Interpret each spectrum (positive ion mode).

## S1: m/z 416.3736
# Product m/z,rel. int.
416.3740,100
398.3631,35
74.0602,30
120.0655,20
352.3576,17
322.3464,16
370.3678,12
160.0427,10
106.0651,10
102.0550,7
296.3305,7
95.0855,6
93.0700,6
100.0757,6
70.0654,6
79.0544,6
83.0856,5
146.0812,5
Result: Likely formula C24H49NO4 ([M+H]+, ion C24H50NO4+). Retention 13.2 min.
Structure candidates for C24H49NO4 [M+H]+, most likely first: 0.14 CCCCCCCCCCCCCCCCCCC(O)CNC(C(=O)O)C(C)O (in silico); 0.86 other
Peak formulas, by exact mass: 70.0654: C4H8N+; 74.0602: C3H8NO+; 79.0544: C6H7+; 83.0856: C6H11+; 93.0700: C7H9+; 95.0855: C7H11+; 100.0757: C5H10NO+; 102.0550: C4H8NO2+; 106.0651: C7H8N+; 120.0655: C4H10NO3+; 146.0812: C6H12NO3+; 296.3305: C20H42N+ loss of C4H8O4; 322.3464: C22H44N+ loss of C2H6O4; 352.3576: C23H46NO+ loss of CH2O2 + H2O; 370.3678: C23H48NO2+ loss of CH2O2; 398.3631: C24H48NO3+ loss of H2O; 416.3740: C24H50NO4+ precursor

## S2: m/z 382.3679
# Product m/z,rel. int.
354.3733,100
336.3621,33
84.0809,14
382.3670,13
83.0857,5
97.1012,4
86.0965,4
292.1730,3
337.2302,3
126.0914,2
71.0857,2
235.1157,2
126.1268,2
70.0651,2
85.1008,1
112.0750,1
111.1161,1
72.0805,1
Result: Ion formula C24H48NO2+; adduct and structure open. Retention 13.6 min.
Peak formulas, by exact mass: 83.0857: C6H11+; 84.0809: C5H10N+; 97.1012: C7H13+; 336.3621: C23H46N+ loss of CH2O2; 354.3733: C23H48NO+ loss of CO; 382.3670: C24H48NO2+ precursor

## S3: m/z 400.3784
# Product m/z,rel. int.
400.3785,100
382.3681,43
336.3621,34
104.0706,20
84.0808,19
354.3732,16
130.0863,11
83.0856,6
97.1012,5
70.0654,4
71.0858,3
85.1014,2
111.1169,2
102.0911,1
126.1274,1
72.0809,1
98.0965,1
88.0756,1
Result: Likely formula C24H49NO3 ([M+H]+, ion C24H50NO3+). Likely class: Carboxylic acids and derivatives. Retention 13.6 min.
Peak formulas, by exact mass: 70.0654: C4H8N+; 71.0858: C5H11+; 83.0856: C6H11+; 84.0808: C5H10N+; 85.1014: C6H13+; 97.1012: C7H13+; 104.0706: C4H10NO2+; 111.1169: C8H15+; 130.0863: C6H12NO2+; 336.3621: C23H46N+ loss of CH2O2 + H2O; 354.3732: C23H48NO+ loss of CH2O2; 382.3681: C24H48NO2+ loss of H2O; 400.3785: C24H50NO3+ precursor

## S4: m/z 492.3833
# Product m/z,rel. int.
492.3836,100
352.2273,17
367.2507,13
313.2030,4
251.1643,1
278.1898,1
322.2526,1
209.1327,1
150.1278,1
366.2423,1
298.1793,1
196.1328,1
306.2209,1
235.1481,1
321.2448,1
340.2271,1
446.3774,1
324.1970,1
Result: Ion formula probably C33H50NO2+. Retention 13.2 min.
Peak formulas, by exact mass: 150.1278: C10H16N+; 196.1328: C11H18NO2+; 209.1327: C16H17+; 235.1481: C18H19+; 278.1898: C20H24N+; 298.1793: C19H24NO2+ loss of C14H26; 306.2209: C22H28N+ loss of C11H22O2; 313.2030: C20H27NO2+•; 322.2526: C23H32N+ loss of C10H18O2; 340.2271: C22H30NO2+ loss of C11H20; 352.2273: C23H30NO2+ loss of C10H20; 366.2423: C24H32NO2+ loss of C9H18; 367.2507: C24H33NO2+•; 446.3774: C32H48N+ loss of CH2O2; 492.3836: C33H50NO2+ precursor

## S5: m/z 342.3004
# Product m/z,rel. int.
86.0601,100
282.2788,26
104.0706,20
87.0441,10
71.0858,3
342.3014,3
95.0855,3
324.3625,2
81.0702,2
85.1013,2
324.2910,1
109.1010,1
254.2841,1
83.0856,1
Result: Neutral formula C20H39NO3 ([M+H]+); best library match GABA-C16:0, SMILES CCCCCCCCCCCCCCCC(=O)NCCCC(=O)O. Ambiguous: N-Stearoylglycine fits too. Retention 13.9 min.
Peak formulas, by exact mass: 71.0858: C5H11+; 81.0702: C6H9+; 83.0856: C6H11+; 85.1013: C6H13+; 86.0601: C4H8NO+; 87.0441: C4H7O2+; 95.0855: C7H11+; 104.0706: C4H10NO2+; 109.1010: C8H13+; 342.3014: C20H40NO3+ precursor

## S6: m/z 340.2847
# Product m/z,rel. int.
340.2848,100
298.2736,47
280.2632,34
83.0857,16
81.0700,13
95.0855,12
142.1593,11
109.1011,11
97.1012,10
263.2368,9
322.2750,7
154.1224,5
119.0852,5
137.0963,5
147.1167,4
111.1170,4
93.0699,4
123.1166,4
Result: Ion formula C20H38NO3+; adduct and structure open. Retention 13.5 min.
Peak formulas, by exact mass: 81.0700: C6H9+; 83.0857: C6H11+; 93.0699: C7H9+; 95.0855: C7H11+; 97.1012: C7H13+; 109.1011: C8H13+; 111.1170: C8H15+; 119.0852: C9H11+; 123.1166: C9H15+; 137.0963: C9H13O+; 142.1593: C9H20N+ loss of C11H18O3; 147.1167: C11H15+ loss of C9H23NO3; 154.1224: C9H16NO+ loss of C11H22O2; 263.2368: C18H31O+ loss of C2H7NO2; 280.2632: C18H34NO+ loss of C2H4O2; 298.2736: C18H36NO2+ loss of C2H2O; 322.2750: C20H36NO2+ loss of H2O; 340.2848: C20H38NO3+ precursor

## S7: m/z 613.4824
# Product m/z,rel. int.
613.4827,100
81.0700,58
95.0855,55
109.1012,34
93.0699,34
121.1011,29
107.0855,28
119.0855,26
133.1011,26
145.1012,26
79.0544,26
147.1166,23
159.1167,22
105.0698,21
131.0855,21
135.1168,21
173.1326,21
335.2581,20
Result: Likely formula C39H64O5 ([M+H]+, ion C39H65O5+). Likely class: Glycerolipids. Retention 13.4 min.
Peak formulas, by exact mass: 79.0544: C6H7+; 81.0700: C6H9+; 93.0699: C7H9+; 95.0855: C7H11+; 105.0698: C8H9+; 107.0855: C8H11+; 109.1012: C8H13+; 119.0855: C9H11+; 121.1011: C9H13+; 131.0855: C10H11+; 133.1011: C10H13+; 135.1168: C10H15+; 145.1012: C11H13+; 147.1166: C11H15+; 159.1167: C12H15+; 173.1326: C13H17+; 335.2581: C21H35O3+; 613.4827: C39H65O5+ precursor

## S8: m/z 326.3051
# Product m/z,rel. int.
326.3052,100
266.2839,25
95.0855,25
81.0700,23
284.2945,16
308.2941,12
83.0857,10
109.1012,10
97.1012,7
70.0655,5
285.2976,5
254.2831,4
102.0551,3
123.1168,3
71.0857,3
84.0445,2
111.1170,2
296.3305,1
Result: Ion formula C20H40NO2+; adduct and structure open. Retention 13.6 min.
Peak formulas, by exact mass: 70.0655: C4H8N+; 71.0857: C5H11+; 81.0700: C6H9+; 83.0857: C6H11+; 84.0445: C4H6NO+; 95.0855: C7H11+; 97.1012: C7H13+; 102.0551: C4H8NO2+; 109.1012: C8H13+; 111.1170: C8H15+; 123.1168: C9H15+; 266.2839: C18H36N+ loss of C2H4O2; 284.2945: C18H38NO+ loss of C2H2O; 308.2941: C20H38NO+ loss of H2O; 326.3052: C20H40NO2+ precursor

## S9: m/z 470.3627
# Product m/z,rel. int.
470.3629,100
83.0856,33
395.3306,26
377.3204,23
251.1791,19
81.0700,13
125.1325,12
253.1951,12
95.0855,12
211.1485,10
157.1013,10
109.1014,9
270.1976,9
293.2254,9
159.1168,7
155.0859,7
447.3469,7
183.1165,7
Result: Precursor ion composition C30H48NO3+; no structure assigned. Retention 13.2 min.
Peak formulas, by exact mass: 81.0700: C6H9+; 83.0856: C6H11+; 95.0855: C7H11+; 109.1014: C8H13+; 125.1325: C9H17+; 155.0859: C12H11+; 157.1013: C12H13+; 159.1168: C12H15+; 183.1165: C14H15+; 211.1485: C16H19+; 251.1791: C19H23+; 253.1951: C19H25+; 270.1976: C19H26O+•; 293.2254: C22H29+ loss of C8H19NO3; 377.3204: C28H41+ loss of C2H7NO3; 395.3306: C28H43O+ loss of C2H5NO2; 470.3629: C30H48NO3+ precursor

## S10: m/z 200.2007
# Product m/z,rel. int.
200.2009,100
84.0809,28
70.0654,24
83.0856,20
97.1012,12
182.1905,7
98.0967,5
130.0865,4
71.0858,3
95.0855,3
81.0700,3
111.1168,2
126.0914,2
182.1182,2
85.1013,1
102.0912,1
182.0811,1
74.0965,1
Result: Likely formula C12H25NO ([M+H]+, ion C12H26NO+). Retention 13.5 min.
Peak formulas, by exact mass: 70.0654: C4H8N+ loss of C8H18O; 71.0858: C5H11+ loss of C7H15NO; 81.0700: C6H9+ loss of C6H17NO; 83.0856: C6H11+ loss of C6H15NO; 84.0809: C5H10N+ loss of C7H16O; 85.1013: C6H13+ loss of C6H13NO; 95.0855: C7H11+ loss of C5H15NO; 97.1012: C7H13+ loss of C5H13NO; 98.0967: C6H12N+ loss of C6H14O; 102.0912: C5H12NO+ loss of C7H14; 111.1168: C8H15+ loss of C4H11NO; 182.1905: C12H24N+ loss of H2O; 200.2009: C12H26NO+ precursor

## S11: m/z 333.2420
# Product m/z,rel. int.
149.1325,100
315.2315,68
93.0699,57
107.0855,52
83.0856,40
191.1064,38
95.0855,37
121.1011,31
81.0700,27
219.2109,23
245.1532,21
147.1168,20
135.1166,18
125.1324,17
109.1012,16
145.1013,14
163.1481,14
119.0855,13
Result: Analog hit: FA 18:3;O | [M+H-H2O]+ | delta +56.0262 | +C3H4O. That gives C21H33O3+. The link is tentative. Retention 13.5 min.
Peak formulas, by exact mass: 81.0700: C6H9+; 83.0856: C6H11+; 93.0699: C7H9+; 95.0855: C7H11+; 107.0855: C8H11+; 109.1012: C8H13+; 119.0855: C9H11+; 121.1011: C9H13+; 135.1166: C10H15+ loss of C11H18O3; 145.1013: C11H13+ loss of C10H20O3; 147.1168: C11H15+ loss of C10H18O3; 149.1325: C11H17+ loss of C10H16O3; 163.1481: C12H19+ loss of C9H14O3; 315.2315: C21H31O2+ loss of H2O

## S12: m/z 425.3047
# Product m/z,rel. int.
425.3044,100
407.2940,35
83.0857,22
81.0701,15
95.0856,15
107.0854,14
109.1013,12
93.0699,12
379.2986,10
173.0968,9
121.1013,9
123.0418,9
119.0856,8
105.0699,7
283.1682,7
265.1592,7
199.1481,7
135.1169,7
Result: Ion formula C28H41O3+; adduct and structure open. Retention 13.3 min.
Peak formulas, by exact mass: 81.0701: C6H9+; 83.0857: C6H11+; 93.0699: C7H9+; 95.0856: C7H11+; 105.0699: C8H9+; 107.0854: C8H11+; 109.1013: C8H13+; 119.0856: C9H11+; 121.1013: C9H13+; 135.1169: C10H15+; 173.0968: C12H13O+; 199.1481: C15H19+; 265.1592: C19H21O+ loss of C9H20O2; 283.1682: C19H23O2+ loss of C9H18O; 379.2986: C27H39O+ loss of CH2O2; 407.2940: C28H39O2+ loss of H2O; 425.3044: C28H41O3+ precursor

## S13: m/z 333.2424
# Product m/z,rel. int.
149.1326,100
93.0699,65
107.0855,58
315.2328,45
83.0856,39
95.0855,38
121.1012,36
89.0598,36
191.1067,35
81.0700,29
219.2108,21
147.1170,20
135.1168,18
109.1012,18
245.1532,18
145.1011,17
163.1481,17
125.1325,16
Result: Ion formula C21H33O3+; adduct and structure open. Retention 13.9 min.
Peak formulas, by exact mass: 81.0700: C6H9+; 83.0856: C6H11+; 93.0699: C7H9+; 95.0855: C7H11+; 107.0855: C8H11+; 109.1012: C8H13+; 121.1012: C9H13+; 125.1325: C9H17+; 135.1168: C10H15+ loss of C11H18O3; 145.1011: C11H13+ loss of C10H20O3; 147.1170: C11H15+ loss of C10H18O3; 149.1326: C11H17+ loss of C10H16O3; 163.1481: C12H19+ loss of C9H14O3; 191.1067: C12H15O2+ loss of C9H18O; 219.2108: C16H27+ loss of C5H6O3; 245.1532: C16H21O2+ loss of C5H12O; 315.2328: C21H31O2+ loss of H2O

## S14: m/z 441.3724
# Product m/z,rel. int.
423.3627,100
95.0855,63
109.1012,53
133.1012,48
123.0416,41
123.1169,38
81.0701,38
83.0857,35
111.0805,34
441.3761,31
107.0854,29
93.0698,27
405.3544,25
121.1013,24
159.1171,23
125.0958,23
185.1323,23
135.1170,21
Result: Ion formula C30H49O2+; adduct and structure open. Retention 14.0 min.
Peak formulas, by exact mass: 81.0701: C6H9+; 83.0857: C6H11+; 93.0698: C7H9+; 95.0855: C7H11+; 107.0854: C8H11+; 109.1012: C8H13+; 111.0805: C7H11O+; 121.1013: C9H13+; 123.1169: C9H15+; 125.0958: C8H13O+; 133.1012: C10H13+; 135.1170: C10H15+; 159.1171: C12H15+; 185.1323: C14H17+; 423.3627: C30H47O+ loss of H2O; 441.3761: C30H49O2+ precursor

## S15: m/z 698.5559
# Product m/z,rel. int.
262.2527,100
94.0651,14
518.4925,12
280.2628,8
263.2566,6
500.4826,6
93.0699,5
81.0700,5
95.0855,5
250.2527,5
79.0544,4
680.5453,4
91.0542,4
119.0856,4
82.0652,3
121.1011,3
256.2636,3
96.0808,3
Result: Likely formula C40H75NO8 ([M+H]+, ion C40H76NO8+). Likely class: Sphingolipids. Retention 13.8 min.
Peak formulas, by exact mass: 79.0544: C6H7+; 81.0700: C6H9+; 93.0699: C7H9+; 94.0651: C6H8N+; 95.0855: C7H11+; 250.2527: C17H32N+; 262.2527: C18H32N+; 280.2628: C18H34NO+; 500.4826: C34H62NO+ loss of C6H14O7; 518.4925: C34H64NO2+ loss of C6H12O6; 680.5453: C40H74NO7+ loss of H2O

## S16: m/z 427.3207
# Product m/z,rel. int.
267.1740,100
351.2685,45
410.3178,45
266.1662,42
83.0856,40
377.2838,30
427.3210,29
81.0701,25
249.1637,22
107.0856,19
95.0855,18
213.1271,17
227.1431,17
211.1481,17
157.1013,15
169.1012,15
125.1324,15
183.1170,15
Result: Ion formula C28H43O3+; adduct and structure open. Retention 13.4 min.
Peak formulas, by exact mass: 81.0701: C6H9+; 83.0856: C6H11+; 95.0855: C7H11+; 107.0856: C8H11+; 125.1324: C9H17+; 157.1013: C12H13+; 169.1012: C13H13+; 183.1170: C14H15+; 211.1481: C16H19+; 213.1271: C15H17O+; 227.1431: C16H19O+; 266.1662: C19H22O+•; 267.1740: C19H23O+ loss of C9H20O2; 351.2685: C25H35O+ loss of C3H8O2; 377.2838: C27H37O+ loss of CH6O2; 410.3178: C28H42O2+•; 427.3210: C28H43O3+ precursor

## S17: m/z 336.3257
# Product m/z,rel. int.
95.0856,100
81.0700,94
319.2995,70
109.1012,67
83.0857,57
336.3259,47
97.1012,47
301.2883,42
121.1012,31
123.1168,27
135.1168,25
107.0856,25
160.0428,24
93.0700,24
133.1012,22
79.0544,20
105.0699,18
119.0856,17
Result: Likely formula C22H41NO ([M+H]+, ion C22H42NO+). Retention 13.8 min.
Peak formulas, by exact mass: 79.0544: C6H7+; 81.0700: C6H9+; 83.0857: C6H11+; 93.0700: C7H9+; 95.0856: C7H11+; 97.1012: C7H13+; 105.0699: C8H9+; 107.0856: C8H11+; 109.1012: C8H13+; 119.0856: C9H11+; 121.1012: C9H13+; 123.1168: C9H15+; 133.1012: C10H13+; 135.1168: C10H15+; 301.2883: C22H37+ loss of H2O + NH3; 319.2995: C22H39O+ loss of NH3; 336.3259: C22H42NO+ precursor

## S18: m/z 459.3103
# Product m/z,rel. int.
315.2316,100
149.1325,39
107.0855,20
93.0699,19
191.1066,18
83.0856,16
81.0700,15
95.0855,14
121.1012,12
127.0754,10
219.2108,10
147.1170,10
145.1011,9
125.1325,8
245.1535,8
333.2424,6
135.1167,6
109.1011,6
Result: Ion formula C28H43O5+; adduct and structure open. Likely class: Prenol lipids. Retention 13.8 min.
Peak formulas, by exact mass: 81.0700: C6H9+; 83.0856: C6H11+; 93.0699: C7H9+; 95.0855: C7H11+; 107.0855: C8H11+; 109.1011: C8H13+; 121.1012: C9H13+; 125.1325: C9H17+; 127.0754: C7H11O2+; 135.1167: C10H15+; 145.1011: C11H13+; 147.1170: C11H15+; 149.1325: C11H17+; 191.1066: C12H15O2+; 219.2108: C16H27+; 245.1535: C16H21O2+; 315.2316: C21H31O2+ loss of C7H12O3; 333.2424: C21H33O3+ loss of C7H10O2

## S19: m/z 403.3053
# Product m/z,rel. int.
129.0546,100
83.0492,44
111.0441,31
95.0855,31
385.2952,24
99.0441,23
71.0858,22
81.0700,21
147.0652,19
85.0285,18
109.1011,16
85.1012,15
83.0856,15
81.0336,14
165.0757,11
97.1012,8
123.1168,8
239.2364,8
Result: Likely formula C22H42O6 ([M+H]+, ion C22H43O6+). Retention 13.2 min.
Structure candidates, most likely first: 0.28 Span 40, CCCCCCCCCCCCCCCC(=O)OCC(O)C1OCC(O)C1O as [M+H]+; 0.18 CCCCCCCCCCCCCCCC(=O)OC(CO)C(O)C(O)C(O)CO as [M+H-H2O]+; 0.18 CCCCCCCCCCCCCCCC(=O)OC(C(O)CO)C(O)C(O)CO as [M+H-H2O]+; 0.10 2,3,4,5,6-pentahydroxyhexyl hexadecanoate, CCCCCCCCCCCCCCCC(=O)OCC(O)C(O)C(O)C(O)CO as [M+H-H2O]+; 0.26 other
Peak formulas, by exact mass: 71.0858: C5H11+; 81.0336: C5H5O+; 81.0700: C6H9+; 83.0492: C5H7O+; 83.0856: C6H11+; 85.0285: C4H5O2+; 85.1012: C6H13+; 95.0855: C7H11+; 97.1012: C7H13+; 99.0441: C5H7O2+; 109.1011: C8H13+; 111.0441: C6H7O2+; 123.1168: C9H15+; 129.0546: C6H9O3+; 147.0652: C6H11O4+; 165.0757: C6H13O5+; 239.2364: C16H31O+ loss of C6H12O5; 385.2952: C22H41O5+ loss of H2O

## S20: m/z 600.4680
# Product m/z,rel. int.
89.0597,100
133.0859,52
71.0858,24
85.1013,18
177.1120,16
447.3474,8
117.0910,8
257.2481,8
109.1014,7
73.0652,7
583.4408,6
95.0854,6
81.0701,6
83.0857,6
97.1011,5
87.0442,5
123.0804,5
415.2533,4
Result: [M+NH4]+ of C30H62O10. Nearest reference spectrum Polidocanol, CCCCCCCCCCCCOCCOCCOCCOCCOCCOCCOCCOCCOCCO; the fit is partial, so an isomer is as likely. Chain, branch and double-bond positions are not determined. Belongs to Organic oxygen compounds > Organooxygen compounds. Retention 13.3 min.
Peak formulas, by exact mass: 71.0858: C5H11+; 73.0652: C4H9O+; 85.1013: C6H13+; 89.0597: C4H9O2+; 117.0910: C6H13O2+; 133.0859: C6H13O3+; 177.1120: C8H17O4+; 257.2481: C16H33O2+; 583.4408: C30H63O10+ loss of NH3

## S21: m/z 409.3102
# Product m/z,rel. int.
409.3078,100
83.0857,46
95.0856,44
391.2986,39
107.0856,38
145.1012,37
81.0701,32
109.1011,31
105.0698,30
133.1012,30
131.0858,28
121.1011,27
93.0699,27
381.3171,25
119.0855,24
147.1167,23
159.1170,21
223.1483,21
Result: Ion formula C28H41O2+; adduct and structure open. Likely class: Steroids and steroid derivatives. Retention 13.7 min.
Peak formulas, by exact mass: 81.0701: C6H9+; 83.0857: C6H11+; 93.0699: C7H9+; 95.0856: C7H11+; 105.0698: C8H9+; 107.0856: C8H11+; 109.1011: C8H13+; 119.0855: C9H11+; 121.1011: C9H13+; 131.0858: C10H11+; 133.1012: C10H13+; 145.1012: C11H13+; 147.1167: C11H15+; 159.1170: C12H15+; 223.1483: C17H19+ loss of C11H22O2; 391.2986: C28H39O+ loss of H2O; 409.3078: C28H41O2+ precursor

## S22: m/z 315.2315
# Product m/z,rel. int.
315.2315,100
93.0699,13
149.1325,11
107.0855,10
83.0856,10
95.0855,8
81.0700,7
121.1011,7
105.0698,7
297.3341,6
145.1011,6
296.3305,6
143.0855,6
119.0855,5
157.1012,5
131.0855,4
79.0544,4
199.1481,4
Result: Ion formula C21H31O2+; adduct and structure open. Retention 13.8 min.
Peak formulas, by exact mass: 79.0544: C6H7+; 81.0700: C6H9+; 83.0856: C6H11+; 93.0699: C7H9+; 95.0855: C7H11+; 105.0698: C8H9+; 107.0855: C8H11+; 119.0855: C9H11+ loss of C12H20O2; 121.1011: C9H13+ loss of C12H18O2; 131.0855: C10H11+ loss of C11H20O2; 143.0855: C11H11+ loss of C10H20O2; 145.1011: C11H13+ loss of C10H18O2; 149.1325: C11H17+ loss of C10H14O2; 157.1012: C12H13+ loss of C9H18O2; 199.1481: C15H19+ loss of C6H12O2; 315.2315: C21H31O2+ precursor

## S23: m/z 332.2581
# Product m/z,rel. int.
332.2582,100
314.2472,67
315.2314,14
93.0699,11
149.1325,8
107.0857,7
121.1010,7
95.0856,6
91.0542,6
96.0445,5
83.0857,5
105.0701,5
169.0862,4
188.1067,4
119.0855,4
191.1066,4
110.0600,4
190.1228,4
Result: Likely formula C21H33NO2 ([M+H]+, ion C21H34NO2+). Retention 14.0 min.
Structure candidates for C21H33NO2 [M+H]+, most likely first: 0.15 CC(C)C(C)C=CC(C)C1CCC2C3=CC(=O)NC3(O)CCC21C (in silico); 0.85 other
Peak formulas, by exact mass: 83.0857: C6H11+; 91.0542: C7H7+; 93.0699: C7H9+; 95.0856: C7H11+; 96.0445: C5H6NO+; 105.0701: C8H9+; 107.0857: C8H11+; 110.0600: C6H8NO+; 119.0855: C9H11+; 121.1010: C9H13+; 149.1325: C11H17+ loss of C10H17NO2; 188.1067: C12H14NO+ loss of C9H20O; 190.1228: C12H16NO+ loss of C9H18O; 191.1066: C12H15O2+ loss of C9H19N; 314.2472: C21H32NO+ loss of H2O; 315.2314: C21H31O2+ loss of NH3; 332.2582: C21H34NO2+ precursor

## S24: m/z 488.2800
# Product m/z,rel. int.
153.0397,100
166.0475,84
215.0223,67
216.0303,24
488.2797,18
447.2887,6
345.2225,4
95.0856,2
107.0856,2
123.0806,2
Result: Likely formula C26H43NO4S ([M+Na]+, ion C26H43NNaO4S+). Likely class: Prenol lipids. Retention 13.3 min.
Structure candidates for C26H43NO4S [M+Na]+, most likely first: 0.18 COC(=O)C(CS(=O)CC=C(C)CCC=C(C)CCC=C(C)CCC=C(C)C)NC(C)=O (in silico); 0.82 other
Peak formulas, by exact mass: 166.0475: C6H9NNaO3+; 216.0303: C6H11NNaO4S+; 345.2225: C20H34NaOS+ loss of C6H9NO3; 488.2797: C26H43NNaO4S+ precursor

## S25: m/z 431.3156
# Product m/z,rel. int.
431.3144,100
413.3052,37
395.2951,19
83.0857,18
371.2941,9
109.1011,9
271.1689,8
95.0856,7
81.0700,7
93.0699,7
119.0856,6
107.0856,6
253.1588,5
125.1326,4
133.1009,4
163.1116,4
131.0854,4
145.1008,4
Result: Likely formula C27H42O4 ([M+H]+, ion C27H43O4+). Retention 13.8 min.
Peak formulas, by exact mass: 81.0700: C6H9+; 83.0857: C6H11+; 93.0699: C7H9+; 95.0856: C7H11+; 107.0856: C8H11+; 109.1011: C8H13+; 119.0856: C9H11+; 125.1326: C9H17+; 131.0854: C10H11+; 133.1009: C10H13+; 145.1008: C11H13+; 163.1116: C11H15O+; 271.1689: C18H23O2+ loss of C9H20O2; 371.2941: C25H39O2+ loss of C2H4O2; 395.2951: C27H39O2+ loss of 2 H2O; 413.3052: C27H41O3+ loss of H2O; 431.3144: C27H43O4+ precursor

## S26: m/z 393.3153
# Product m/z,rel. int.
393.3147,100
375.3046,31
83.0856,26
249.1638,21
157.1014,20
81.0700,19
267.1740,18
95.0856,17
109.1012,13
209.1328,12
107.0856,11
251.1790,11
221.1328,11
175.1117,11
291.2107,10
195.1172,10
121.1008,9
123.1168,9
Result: Ion formula C28H41O+; adduct and structure open. Retention 13.4 min.
Peak formulas, by exact mass: 81.0700: C6H9+; 83.0856: C6H11+; 95.0856: C7H11+; 107.0856: C8H11+; 109.1012: C8H13+; 121.1008: C9H13+; 123.1168: C9H15+; 157.1014: C12H13+; 175.1117: C12H15O+; 195.1172: C15H15+ loss of C13H26O; 209.1328: C16H17+ loss of C12H24O; 221.1328: C17H17+ loss of C11H24O; 249.1638: C19H21+ loss of C9H20O; 251.1790: C19H23+ loss of C9H18O; 267.1740: C19H23O+ loss of C9H18; 291.2107: C22H27+ loss of C6H14O; 375.3046: C28H39+ loss of H2O; 393.3147: C28H41O+ precursor

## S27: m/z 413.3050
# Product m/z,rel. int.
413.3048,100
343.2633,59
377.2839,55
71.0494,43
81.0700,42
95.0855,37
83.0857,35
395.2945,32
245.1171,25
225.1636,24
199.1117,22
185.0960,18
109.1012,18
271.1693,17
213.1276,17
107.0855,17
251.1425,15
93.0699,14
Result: Ion formula C27H41O3+; adduct and structure open. Retention 14.0 min.
Peak formulas, by exact mass: 71.0494: C4H7O+; 81.0700: C6H9+; 83.0857: C6H11+; 93.0699: C7H9+; 95.0855: C7H11+; 107.0855: C8H11+; 109.1012: C8H13+; 185.0960: C13H13O+; 199.1117: C14H15O+; 213.1276: C15H17O+; 225.1636: C17H21+ loss of C10H20O3; 245.1171: C15H17O3+ loss of C12H24; 271.1693: C18H23O2+ loss of C9H18O; 343.2633: C23H35O2+ loss of C4H6O; 377.2839: C27H37O+ loss of 2 H2O; 395.2945: C27H39O2+ loss of H2O; 413.3048: C27H41O3+ precursor

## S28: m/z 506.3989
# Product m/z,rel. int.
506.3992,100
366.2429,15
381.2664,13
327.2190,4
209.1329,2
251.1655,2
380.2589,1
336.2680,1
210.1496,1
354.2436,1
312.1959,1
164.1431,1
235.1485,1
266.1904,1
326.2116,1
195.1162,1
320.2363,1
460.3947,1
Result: Ion formula probably C34H52NO2+. Retention 13.3 min.
Peak formulas, by exact mass: 164.1431: C11H18N+; 195.1162: C15H15+; 209.1329: C16H17+; 210.1496: C12H20NO2+; 235.1485: C18H19+; 266.1904: C19H24N+; 312.1959: C20H26NO2+ loss of C14H26; 320.2363: C23H30N+ loss of C11H22O2; 326.2116: C21H28NO2+ loss of C13H24; 327.2190: C21H29NO2+•; 336.2680: C24H34N+ loss of C10H18O2; 354.2436: C23H32NO2+ loss of C11H20; 366.2429: C24H32NO2+ loss of C10H20; 380.2589: C25H34NO2+ loss of C9H18; 381.2664: C25H35NO2+•; 460.3947: C33H50N+ loss of CH2O2; 506.3992: C34H52NO2+ precursor

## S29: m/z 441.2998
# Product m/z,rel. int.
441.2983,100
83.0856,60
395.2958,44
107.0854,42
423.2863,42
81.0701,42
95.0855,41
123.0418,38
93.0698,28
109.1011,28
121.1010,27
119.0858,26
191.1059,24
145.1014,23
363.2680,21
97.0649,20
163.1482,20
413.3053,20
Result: Ion formula C28H41O4+; adduct and structure open. Retention 13.5 min.
Peak formulas, by exact mass: 81.0701: C6H9+; 83.0856: C6H11+; 93.0698: C7H9+; 95.0855: C7H11+; 97.0649: C6H9O+; 107.0854: C8H11+; 109.1011: C8H13+; 119.0858: C9H11+; 121.1010: C9H13+; 145.1014: C11H13+; 163.1482: C12H19+; 191.1059: C12H15O2+; 363.2680: C26H35O+ loss of C2H6O3; 395.2958: C27H39O2+ loss of CH2O2; 413.3053: C27H41O3+ loss of CO; 441.2983: C28H41O4+ precursor

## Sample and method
Organism: Penicillium
Acquired on: Q Exactive
Study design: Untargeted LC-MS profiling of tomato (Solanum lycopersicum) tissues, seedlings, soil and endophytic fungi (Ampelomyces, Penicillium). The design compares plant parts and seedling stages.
This injection: time: 1 month; material: fungal Mycelia; method: Scherzo column, positive ESI, Q Exactive; extract: methanol-water (1:1)
Title: Tomato Endophyte Positive Mode
Accession: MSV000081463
